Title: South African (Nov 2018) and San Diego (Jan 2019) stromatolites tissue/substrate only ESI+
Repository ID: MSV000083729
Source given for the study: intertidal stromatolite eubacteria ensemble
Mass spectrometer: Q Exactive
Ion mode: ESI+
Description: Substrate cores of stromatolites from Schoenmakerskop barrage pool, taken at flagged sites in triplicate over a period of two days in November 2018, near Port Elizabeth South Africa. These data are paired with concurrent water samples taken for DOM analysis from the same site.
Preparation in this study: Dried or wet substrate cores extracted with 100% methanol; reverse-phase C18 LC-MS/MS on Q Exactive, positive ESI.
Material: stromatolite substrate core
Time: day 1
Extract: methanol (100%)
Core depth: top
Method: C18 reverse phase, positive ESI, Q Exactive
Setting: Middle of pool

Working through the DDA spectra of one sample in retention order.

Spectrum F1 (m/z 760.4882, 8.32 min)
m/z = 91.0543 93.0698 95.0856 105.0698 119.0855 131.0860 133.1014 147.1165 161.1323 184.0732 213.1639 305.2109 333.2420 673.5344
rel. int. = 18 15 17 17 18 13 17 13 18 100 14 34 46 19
ion = [C7H7+] [C7H9+] [C7H11+] [C8H9+] [C9H11+] [C10H11+] [C10H13+] [C11H15+] [C12H17+] [C5H15NO4P+] [C16H21+] [C19H29O3+] [C21H33O3+] -
Result: Precursor ion composition C43H71NO8P+; no structure assigned.

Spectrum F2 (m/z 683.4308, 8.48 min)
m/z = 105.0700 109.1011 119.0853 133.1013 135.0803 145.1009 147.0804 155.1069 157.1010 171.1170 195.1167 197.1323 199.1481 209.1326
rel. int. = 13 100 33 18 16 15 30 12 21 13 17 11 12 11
ion = [C8H9+] [C8H13+] [C9H11+] [C10H13+] [C9H11O+] [C11H13+] [C10H11O+] [C9H15O2+] [C12H13+] [C13H15+] [C15H15+] [C15H17+] [C15H19+] [C16H17+]
Result: The ion is C44H59O6+. This ion alone may not settle the call.

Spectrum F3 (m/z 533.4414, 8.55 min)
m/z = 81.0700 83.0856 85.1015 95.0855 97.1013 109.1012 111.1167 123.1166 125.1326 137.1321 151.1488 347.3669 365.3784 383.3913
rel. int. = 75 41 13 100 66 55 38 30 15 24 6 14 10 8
ion = [C6H9+] [C6H11+] [C6H13+] [C7H11+] [C7H13+] [C8H13+] [C8H15+] [C9H15+] [C9H17+] [C10H17+] [C11H19+] - [C25H49O+ (C5H12O6 lost)] -
Result: C30H61O7+; most likely C30H60O7 as [M+H]+. No structure assigned. Likely class: Fatty Acyls.
